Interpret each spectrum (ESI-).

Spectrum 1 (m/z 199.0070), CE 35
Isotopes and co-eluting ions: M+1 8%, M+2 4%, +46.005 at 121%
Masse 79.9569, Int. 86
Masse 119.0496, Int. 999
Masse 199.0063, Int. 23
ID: C8H7O4S-; most likely C8H8O4S as [M-H]-. No structure assigned. Estimated probability 1.00. Retention time: 0.8 min.
Chance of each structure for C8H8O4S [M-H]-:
4-vinylphenol sulfate, C=Cc1ccc(OS(=O)(=O)O)cc1 0.18
(3-ethenylphenyl)oxidanesulfonic acid, C=Cc1cccc(OS(=O)(=O)O)c1 0.05
other 0.77
Peak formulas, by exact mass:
119.0496 = C8H7O- loss of SO3
199.0063 = C8H7O4S- precursor

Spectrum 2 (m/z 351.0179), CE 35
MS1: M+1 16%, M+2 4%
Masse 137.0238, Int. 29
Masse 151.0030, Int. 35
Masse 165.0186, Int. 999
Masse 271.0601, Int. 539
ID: C15H11O8S-; most likely C15H12O8S as [M-H]-. No structure assigned. Class: Isoflavonoids. Estimated probability 0.99. Retention time: 0.8 min.
Chance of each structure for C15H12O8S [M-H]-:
O=C1c2c(O)cc(O)cc2OCC1c1ccc(OS(=O)(=O)O)cc1 (in silico) 0.09
O=C1c2c(O)cc(OS(=O)(=O)O)cc2OCC1c1ccc(O)cc1 (in silico) 0.05
other 0.86
Peak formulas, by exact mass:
165.0186 = C8H5O4- loss of C7H6O4S
271.0601 = C15H11O5- loss of SO3

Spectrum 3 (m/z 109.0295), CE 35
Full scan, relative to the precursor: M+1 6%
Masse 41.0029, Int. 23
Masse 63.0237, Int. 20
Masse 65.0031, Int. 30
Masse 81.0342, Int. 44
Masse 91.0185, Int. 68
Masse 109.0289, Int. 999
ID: Ion formula C6H5O2-; adduct and structure open. Class: Phenols. Estimated probability 1.00. Retention time: 0.8 min.
Peak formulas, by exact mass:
41.0029 = C2HO- loss of C4H4O
63.0237 = C5H3- loss of CH2O2
65.0031 = C4HO- loss of C2H4O
81.0342 = C5H5O- loss of CO
109.0289 = C6H5O2- precursor

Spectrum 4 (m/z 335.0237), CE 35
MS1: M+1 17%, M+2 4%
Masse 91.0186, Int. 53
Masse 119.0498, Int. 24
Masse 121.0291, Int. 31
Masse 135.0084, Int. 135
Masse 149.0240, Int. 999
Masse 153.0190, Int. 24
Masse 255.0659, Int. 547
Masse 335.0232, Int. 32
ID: C15H11O7S-; most likely C15H12O7S as [M-H]-. No structure assigned. Estimated probability 0.99. Retention time: 0.8 min.
Chance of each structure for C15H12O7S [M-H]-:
O=C1c2ccc(O)cc2OCC1c1ccc(OS(=O)(=O)O)cc1 (in silico) 0.12
O=C1c2ccc(OS(=O)(=O)O)cc2OCC1c1ccc(O)cc1 (in silico) 0.04
other 0.84
Peak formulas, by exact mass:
149.0240 = C8H5O3- loss of C7H6O4S
255.0659 = C15H11O4- loss of SO3
335.0232 = C15H11O7S- precursor

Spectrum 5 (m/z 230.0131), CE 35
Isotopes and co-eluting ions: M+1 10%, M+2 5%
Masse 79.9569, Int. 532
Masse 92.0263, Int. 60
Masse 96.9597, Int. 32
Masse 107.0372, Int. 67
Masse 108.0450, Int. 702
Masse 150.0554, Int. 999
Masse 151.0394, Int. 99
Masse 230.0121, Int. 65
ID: C8H8NO5S-; most likely C8H9NO5S as [M-H]-. No structure assigned. Estimated probability 0.96. Retention time: 0.8 min.
Chance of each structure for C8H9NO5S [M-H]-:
(3-acetamidophenyl) hydrogen sulfate, CC(=O)Nc1cccc(OS(=O)(=O)O)c1 0.10
Captan SO3, O=C1N=C(OS(=O)(=O)O)C2CC=CCC12 0.06
NC(=O)Cc1cccc(OS(=O)(=O)O)c1 (in silico) 0.05
other 0.79
Peak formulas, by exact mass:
108.0450 = C6H6NO- loss of C2H2O4S
150.0554 = C8H8NO2- loss of SO3
151.0394 = C8H7O3- loss of HNO2S
230.0121 = C8H8NO5S- precursor

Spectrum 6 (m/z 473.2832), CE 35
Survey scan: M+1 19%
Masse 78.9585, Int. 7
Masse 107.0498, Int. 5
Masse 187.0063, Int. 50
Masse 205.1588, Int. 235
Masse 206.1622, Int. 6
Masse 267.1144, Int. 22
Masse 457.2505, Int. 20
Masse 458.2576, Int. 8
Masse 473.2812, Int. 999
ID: C28H42O4P-; most likely C28H43O4P as [M-H]-. No structure assigned. Estimated probability 0.95. Retention time: 0.9 min.
Chance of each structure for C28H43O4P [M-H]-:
bis(2,4-ditert-butylphenyl) hydrogen phosphate, CC(C)(C)c1ccc(OP(=O)(O)Oc2ccc(C(C)(C)C)cc2C(C)(C)C)c(C(C)(C)C)c1 0.44
bis(3,5-ditert-butyl-4-hydroxyphenyl)phosphinic acid, CC(C)(C)c1cc(P(=O)(O)c2cc(C(C)(C)C)c(O)c(C(C)(C)C)c2)cc(C(C)(C)C)c1O 0.11
bis(3,5-ditert-butylphenyl) hydrogen phosphate, CC(C)(C)c1cc(OP(=O)(O)Oc2cc(C(C)(C)C)cc(C(C)(C)C)c2)cc(C(C)(C)C)c1 0.04
other 0.41
Peak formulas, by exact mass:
205.1588 = C14H21O-
267.1144 = C14H20O3P-
457.2505 = C27H38O4P- loss of CH4
473.2812 = C28H42O4P- precursor

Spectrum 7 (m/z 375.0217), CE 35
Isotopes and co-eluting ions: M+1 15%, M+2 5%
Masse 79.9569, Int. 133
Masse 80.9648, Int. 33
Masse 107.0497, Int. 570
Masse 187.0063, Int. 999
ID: Ion formula C14H15O8S2-; adduct and structure open. Estimated probability 0.99. Retention time: 0.9 min.
Peak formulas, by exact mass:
107.0497 = C7H7O-
187.0063 = C7H7O4S- loss of C7H8O4S

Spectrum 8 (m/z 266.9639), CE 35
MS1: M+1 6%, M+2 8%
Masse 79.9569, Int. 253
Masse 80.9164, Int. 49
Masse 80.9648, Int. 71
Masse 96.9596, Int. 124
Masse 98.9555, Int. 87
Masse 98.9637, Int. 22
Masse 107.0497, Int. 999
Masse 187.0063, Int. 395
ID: C7H7O7S2-; most likely C7H8O7S2 as [M-H]-. No structure assigned. Estimated probability 0.95. Retention time: 0.9 min.
Peak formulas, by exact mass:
80.9648 = HO3S- loss of C7H6O4S
96.9596 = HO4S- loss of C7H6O3S
107.0497 = C7H7O- loss of O6S2
187.0063 = C7H7O4S- loss of SO3

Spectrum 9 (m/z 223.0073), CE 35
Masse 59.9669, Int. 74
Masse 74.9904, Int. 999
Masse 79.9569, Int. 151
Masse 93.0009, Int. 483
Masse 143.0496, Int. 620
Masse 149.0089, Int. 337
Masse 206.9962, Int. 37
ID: C10H7O4S-; most likely C10H8O4S as [M-H]-. No structure assigned. Estimated probability 0.98. Retention time: 0.9 min.
Chance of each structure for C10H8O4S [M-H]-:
2-naphthyl sulfate, O=S(=O)(O)Oc1ccc2ccccc2c1 0.09
naphthalen-1-yl hydrogen sulfate, O=S(=O)(O)Oc1cccc2ccccc12 0.07
other 0.84
Peak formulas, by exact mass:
74.9904 = C2H3OS- loss of C8H4O3
143.0496 = C10H7O- loss of SO3

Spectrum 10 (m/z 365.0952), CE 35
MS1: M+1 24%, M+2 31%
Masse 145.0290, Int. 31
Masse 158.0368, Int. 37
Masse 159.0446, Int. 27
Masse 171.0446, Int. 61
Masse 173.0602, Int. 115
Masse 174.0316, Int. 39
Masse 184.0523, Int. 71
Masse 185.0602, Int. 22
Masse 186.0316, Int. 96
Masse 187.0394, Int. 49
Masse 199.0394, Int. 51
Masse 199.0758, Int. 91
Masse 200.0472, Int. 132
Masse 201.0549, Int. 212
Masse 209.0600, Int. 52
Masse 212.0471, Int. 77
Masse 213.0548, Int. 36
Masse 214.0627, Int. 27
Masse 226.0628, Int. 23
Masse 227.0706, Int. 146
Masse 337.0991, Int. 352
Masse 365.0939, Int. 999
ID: [M-H]-, C22H19ClO3, O=C1C(=O)c2ccccc2C(O)=C1C1CCC(c2ccc(Cl)cc2)CC1, Atovaquone [level 2]. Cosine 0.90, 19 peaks. Retention time: 0.9 min.
Peak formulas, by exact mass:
145.0290 = C9H5O2-
158.0368 = C10H6O2-•
171.0446 = C11H7O2- loss of C11H11ClO
173.0602 = C11H9O2- loss of C11H9ClO
174.0316 = C10H6O3-•
184.0523 = C12H8O2-•
185.0602 = C12H9O2- loss of C10H9ClO
186.0316 = C11H6O3-•
199.0394 = C12H7O3- loss of C10H11Cl
199.0758 = C13H11O2- loss of C9H7ClO
200.0472 = C12H8O3-•
201.0549 = C12H9O3- loss of C10H9Cl
209.0600 = C14H9O2- loss of C8H9ClO
212.0471 = C13H8O3-•
213.0548 = C13H9O3- loss of C9H9Cl
227.0706 = C14H11O3- loss of C8H7Cl
337.0991 = C21H18ClO2- loss of CO
365.0939 = C22H18ClO3- precursor

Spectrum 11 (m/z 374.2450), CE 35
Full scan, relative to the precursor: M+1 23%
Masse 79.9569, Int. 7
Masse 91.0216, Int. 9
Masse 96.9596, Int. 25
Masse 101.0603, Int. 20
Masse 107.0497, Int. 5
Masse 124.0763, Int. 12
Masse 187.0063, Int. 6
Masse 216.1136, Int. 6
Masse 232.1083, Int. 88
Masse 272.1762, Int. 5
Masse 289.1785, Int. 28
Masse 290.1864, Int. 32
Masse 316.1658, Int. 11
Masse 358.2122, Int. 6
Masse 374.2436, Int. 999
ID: C21H32N3O3-; most likely C21H33N3O3 as [M-H]-. No structure assigned. Estimated probability 0.84. Retention time: 1.0 min.
Chance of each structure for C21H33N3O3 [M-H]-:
CC(C)(C)C(=O)Nc1cc(NC(=O)C(C)(C)C)cc(NC(=O)C(C)(C)C)c1 0.26
CC(C)(C)C(=O)Nc1ccc(NC(=O)C(C)(C)C)c(NC(=O)C(C)(C)C)c1 0.08
CC(C)CC(=O)Nc1cc(NC(=O)C(C)(C)C)cc(NC(=O)C(C)(C)C)c1 0.04
CC(C)(C)C(=O)Cc1nc(CC(=O)C(C)(C)C)nc(CC(=O)C(C)(C)C)n1 (in silico) 0.03
N-[3,5-bis(2-methylbutanoylamino)phenyl]-2-methylbutanamide, CCC(C)C(=O)Nc1cc(NC(=O)C(C)CC)cc(NC(=O)C(C)CC)c1 0.03
other 0.56
Peak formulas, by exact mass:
101.0603 = C5H9O2-
107.0497 = C7H7O-
124.0763 = C7H10NO-
216.1136 = C12H14N3O- loss of C9H18O2
232.1083 = C12H14N3O2- loss of C9H18O
272.1762 = C16H22N3O- loss of C5H10O2
289.1785 = C16H23N3O2-•
290.1864 = C16H24N3O2- loss of C5H8O
316.1658 = C17H22N3O3- loss of C4H10
358.2122 = C20H28N3O3- loss of CH4
374.2436 = C21H32N3O3- precursor

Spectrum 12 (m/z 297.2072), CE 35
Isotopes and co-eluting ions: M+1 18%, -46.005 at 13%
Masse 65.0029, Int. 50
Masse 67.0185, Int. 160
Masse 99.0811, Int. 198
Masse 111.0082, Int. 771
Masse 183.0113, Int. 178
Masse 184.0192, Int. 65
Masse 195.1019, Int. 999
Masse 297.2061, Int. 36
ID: Ion formula C17H29O4-; adduct and structure open. Estimated probability 1.00. Retention time: 1.0 min.
Peak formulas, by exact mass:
65.0029 = C4HO-
67.0185 = C4H3O-
99.0811 = C6H11O- loss of C11H18O3
111.0082 = C5H3O3- loss of C12H26O
195.1019 = C11H15O3- loss of C6H14O
297.2061 = C17H29O4- precursor

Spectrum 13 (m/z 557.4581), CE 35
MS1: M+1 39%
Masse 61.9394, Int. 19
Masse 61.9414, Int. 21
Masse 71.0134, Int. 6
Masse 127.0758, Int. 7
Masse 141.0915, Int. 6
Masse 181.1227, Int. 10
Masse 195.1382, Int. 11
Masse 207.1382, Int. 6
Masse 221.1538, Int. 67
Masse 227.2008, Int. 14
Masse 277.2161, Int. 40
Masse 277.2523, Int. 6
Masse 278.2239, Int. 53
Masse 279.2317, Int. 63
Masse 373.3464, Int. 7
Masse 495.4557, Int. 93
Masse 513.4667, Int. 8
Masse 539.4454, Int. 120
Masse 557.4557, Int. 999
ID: Ion formula C36H61O4-; adduct and structure open. Estimated probability 1.00. Retention time: 1.0 min.
Peak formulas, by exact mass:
71.0134 = C3H3O2-
127.0758 = C7H11O2-
141.0915 = C8H13O2-
181.1227 = C11H17O2-
195.1382 = C12H19O2-
207.1382 = C13H19O2-
221.1538 = C14H21O2-
227.2008 = C14H27O2-
277.2161 = C18H29O2-
277.2523 = C19H33O-
278.2239 = C18H30O2-•
279.2317 = C18H31O2-
373.3464 = C26H45O- loss of C10H16O3
495.4557 = C35H59O- loss of CH2O3
513.4667 = C35H61O2- loss of CO2
539.4454 = C36H59O3- loss of H2O
557.4557 = C36H61O4- precursor

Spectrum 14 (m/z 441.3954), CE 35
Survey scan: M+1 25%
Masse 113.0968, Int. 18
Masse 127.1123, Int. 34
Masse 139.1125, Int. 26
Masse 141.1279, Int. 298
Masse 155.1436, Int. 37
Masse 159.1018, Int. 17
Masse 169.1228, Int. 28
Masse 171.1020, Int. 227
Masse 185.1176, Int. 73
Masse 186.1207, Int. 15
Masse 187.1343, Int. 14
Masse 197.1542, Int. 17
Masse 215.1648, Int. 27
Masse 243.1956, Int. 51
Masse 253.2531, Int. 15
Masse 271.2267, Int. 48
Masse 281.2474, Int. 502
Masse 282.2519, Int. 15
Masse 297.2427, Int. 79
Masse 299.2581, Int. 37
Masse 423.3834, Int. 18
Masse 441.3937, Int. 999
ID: C27H53O4-; most likely C27H54O4 as [M-H]-. No structure assigned. Class: Fatty Acyls. Estimated probability 0.87. Retention time: 1.0 min.
Peak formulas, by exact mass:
127.1123 = C8H15O-
139.1125 = C9H15O-
141.1279 = C9H17O-
155.1436 = C10H19O-
169.1228 = C10H17O2-
171.1020 = C9H15O3-
185.1176 = C10H17O3-
215.1648 = C12H23O3-
243.1956 = C14H27O3- loss of C13H26O
271.2267 = C16H31O3- loss of C11H22O
281.2474 = C18H33O2- loss of C9H20O2
297.2427 = C18H33O3- loss of C9H20O
299.2581 = C18H35O3- loss of C9H18O
441.3937 = C27H53O4- precursor

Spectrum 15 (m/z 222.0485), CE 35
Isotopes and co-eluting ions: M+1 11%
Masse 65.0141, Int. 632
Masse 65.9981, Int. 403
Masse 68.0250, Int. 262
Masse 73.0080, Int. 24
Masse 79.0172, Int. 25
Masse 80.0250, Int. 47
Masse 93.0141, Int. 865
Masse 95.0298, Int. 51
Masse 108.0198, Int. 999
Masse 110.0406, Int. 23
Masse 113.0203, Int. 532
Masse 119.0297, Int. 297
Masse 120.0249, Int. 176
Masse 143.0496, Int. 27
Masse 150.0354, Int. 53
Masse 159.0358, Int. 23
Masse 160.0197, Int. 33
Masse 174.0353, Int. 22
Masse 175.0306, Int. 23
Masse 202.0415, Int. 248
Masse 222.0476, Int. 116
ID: Ion formula C10H6F2N3O-; adduct and structure open. Estimated probability 1.00. Retention time: 1.0 min.
Peak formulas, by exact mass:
65.0141 = C3HN2- loss of C7H5F2NO
65.9981 = C3NO- loss of C7H6F2N2
80.0250 = C3H2N3- loss of C7H4F2O
95.0298 = C6H4F- loss of C4H2FN3O
108.0198 = C4H2N3O- loss of C6H4F2
113.0203 = C6H3F2- loss of C4H3N3O
119.0297 = C8H4F- loss of C2H2FN3O
120.0249 = C7H3FN- loss of C3H3FN2O
150.0354 = C8H5FNO- loss of C2HFN2
202.0415 = C10H5FN3O- loss of HF
222.0476 = C10H6F2N3O- precursor

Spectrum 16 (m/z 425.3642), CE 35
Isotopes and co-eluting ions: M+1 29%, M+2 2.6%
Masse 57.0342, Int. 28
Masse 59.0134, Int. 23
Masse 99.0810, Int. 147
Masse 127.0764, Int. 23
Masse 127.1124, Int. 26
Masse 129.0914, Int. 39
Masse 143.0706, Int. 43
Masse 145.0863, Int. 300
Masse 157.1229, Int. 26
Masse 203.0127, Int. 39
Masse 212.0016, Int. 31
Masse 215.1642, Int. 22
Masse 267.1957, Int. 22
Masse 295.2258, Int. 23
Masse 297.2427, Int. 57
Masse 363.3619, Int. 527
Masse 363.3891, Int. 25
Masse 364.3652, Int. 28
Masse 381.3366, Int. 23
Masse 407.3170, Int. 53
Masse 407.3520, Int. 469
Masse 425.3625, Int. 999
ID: C26H49O4-; most likely C26H50O4 as [M-H]-. No structure assigned. Estimated probability 0.98. Retention time: 1.0 min.
Chance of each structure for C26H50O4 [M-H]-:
Hexacosanedioate, O=C(O)CCCCCCCCCCCCCCCCCCCCCCCCC(=O)O 0.23
other 0.77
Peak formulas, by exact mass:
57.0342 = C3H5O-
59.0134 = C2H3O2-
99.0810 = C6H11O-
127.0764 = C7H11O2-
127.1124 = C8H15O-
129.0914 = C7H13O2-
143.0706 = C7H11O3-
145.0863 = C7H13O3-
157.1229 = C9H17O2-
215.1642 = C12H23O3-
267.1957 = C16H27O3- loss of C10H22O
295.2258 = C18H31O3- loss of C8H18O
297.2427 = C18H33O3- loss of C8H16O
363.3619 = C25H47O- loss of CH2O3
381.3366 = C24H45O3- loss of C2H4O
407.3520 = C26H47O3- loss of H2O
425.3625 = C26H49O4- precursor

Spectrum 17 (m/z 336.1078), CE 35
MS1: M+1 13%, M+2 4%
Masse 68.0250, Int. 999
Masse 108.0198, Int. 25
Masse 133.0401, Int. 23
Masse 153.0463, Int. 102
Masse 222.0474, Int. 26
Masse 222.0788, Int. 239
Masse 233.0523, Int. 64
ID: Best formula C10H20N5O6P as [M-H]-; not identified further. Retention time: 1.1 min.

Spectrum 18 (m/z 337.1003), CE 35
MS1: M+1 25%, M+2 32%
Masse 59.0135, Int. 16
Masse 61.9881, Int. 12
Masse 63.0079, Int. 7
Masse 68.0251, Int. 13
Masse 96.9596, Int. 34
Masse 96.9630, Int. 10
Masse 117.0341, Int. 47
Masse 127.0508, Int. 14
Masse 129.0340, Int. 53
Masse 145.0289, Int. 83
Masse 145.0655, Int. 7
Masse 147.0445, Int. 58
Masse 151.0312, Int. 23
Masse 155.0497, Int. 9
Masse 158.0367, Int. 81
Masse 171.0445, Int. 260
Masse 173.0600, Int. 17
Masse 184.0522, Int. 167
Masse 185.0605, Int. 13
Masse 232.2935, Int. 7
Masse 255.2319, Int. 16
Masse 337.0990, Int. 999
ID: Tentative composition C21H18ClO2-. Estimated probability 0.51. Retention time: 1.3 min.
Peak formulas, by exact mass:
59.0135 = C2H3O2-
117.0341 = C8H5O-
129.0340 = C9H5O-
145.0289 = C9H5O2- loss of C12H13Cl
147.0445 = C9H7O2- loss of C12H11Cl
151.0312 = C9H8Cl- loss of C12H10O2
158.0367 = C10H6O2-•
171.0445 = C11H7O2- loss of C10H11Cl
173.0600 = C11H9O2- loss of C10H9Cl
184.0522 = C12H8O2-•
185.0605 = C12H9O2- loss of C9H9Cl
337.0990 = C21H18ClO2- precursor

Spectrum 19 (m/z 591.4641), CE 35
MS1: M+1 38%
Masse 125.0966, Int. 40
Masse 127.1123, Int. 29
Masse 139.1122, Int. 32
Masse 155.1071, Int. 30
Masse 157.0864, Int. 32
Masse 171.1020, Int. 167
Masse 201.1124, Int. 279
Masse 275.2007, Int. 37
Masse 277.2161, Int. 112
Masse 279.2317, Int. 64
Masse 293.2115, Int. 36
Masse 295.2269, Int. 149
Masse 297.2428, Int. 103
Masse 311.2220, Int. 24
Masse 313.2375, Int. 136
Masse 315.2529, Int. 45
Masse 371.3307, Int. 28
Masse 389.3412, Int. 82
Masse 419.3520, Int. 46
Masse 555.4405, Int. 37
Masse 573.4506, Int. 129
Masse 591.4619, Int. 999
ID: Ion formula C36H63O6-; adduct and structure open. Estimated probability 0.98. Retention time: 1.4 min.
Peak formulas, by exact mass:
125.0966 = C8H13O-
127.1123 = C8H15O-
139.1122 = C9H15O-
155.1071 = C9H15O2-
157.0864 = C8H13O3-
171.1020 = C9H15O3-
201.1124 = C10H17O4-
275.2007 = C18H27O2-
277.2161 = C18H29O2-
279.2317 = C18H31O2-
293.2115 = C18H29O3-
295.2269 = C18H31O3-
297.2428 = C18H33O3-
311.2220 = C18H31O4-
313.2375 = C18H33O4-
315.2529 = C18H35O4-
371.3307 = C26H43O-
389.3412 = C26H45O2-
419.3520 = C27H47O3- loss of C9H16O3
555.4405 = C36H59O4- loss of 2 H2O
573.4506 = C36H61O5- loss of H2O
591.4619 = C36H63O6- precursor

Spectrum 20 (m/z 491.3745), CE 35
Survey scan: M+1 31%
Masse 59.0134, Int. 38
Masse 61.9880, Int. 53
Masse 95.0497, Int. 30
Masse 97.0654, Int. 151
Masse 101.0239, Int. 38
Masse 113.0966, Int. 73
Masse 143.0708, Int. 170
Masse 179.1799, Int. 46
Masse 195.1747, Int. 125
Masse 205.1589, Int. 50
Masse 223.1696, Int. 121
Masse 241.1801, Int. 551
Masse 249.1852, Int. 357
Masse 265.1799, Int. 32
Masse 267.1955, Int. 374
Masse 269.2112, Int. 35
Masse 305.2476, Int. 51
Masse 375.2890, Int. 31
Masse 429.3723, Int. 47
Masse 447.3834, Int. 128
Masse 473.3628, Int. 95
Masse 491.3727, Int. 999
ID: Ion formula C30H51O5-; adduct and structure open. Estimated probability 0.98. Retention time: 1.4 min.
Peak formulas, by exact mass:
59.0134 = C2H3O2-
95.0497 = C6H7O-
97.0654 = C6H9O-
101.0239 = C4H5O3-
113.0966 = C7H13O-
143.0708 = C7H11O3-
179.1799 = C13H23-
195.1747 = C13H23O-
205.1589 = C14H21O-
223.1696 = C14H23O2-
241.1801 = C14H25O3-
249.1852 = C16H25O2-
265.1799 = C16H25O3-
267.1955 = C16H27O3-
269.2112 = C16H29O3-
305.2476 = C20H33O2- loss of C10H18O3
375.2890 = C24H39O3- loss of C6H12O2
429.3723 = C29H49O2- loss of CH2O3
447.3834 = C29H51O3- loss of CO2
491.3727 = C30H51O5- precursor

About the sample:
Source: Homo sapiens
Mass spectrometer: Thermo Orbitrap Fusion Lumos Tribrid
Study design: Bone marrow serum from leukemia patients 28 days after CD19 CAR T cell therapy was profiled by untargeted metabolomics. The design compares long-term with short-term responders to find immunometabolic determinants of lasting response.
Method: HILIC negative
Time: day 28 after CAR T infusion
Treatment: CD19 CAR T cell therapy
Material: bone marrow serum
Clinical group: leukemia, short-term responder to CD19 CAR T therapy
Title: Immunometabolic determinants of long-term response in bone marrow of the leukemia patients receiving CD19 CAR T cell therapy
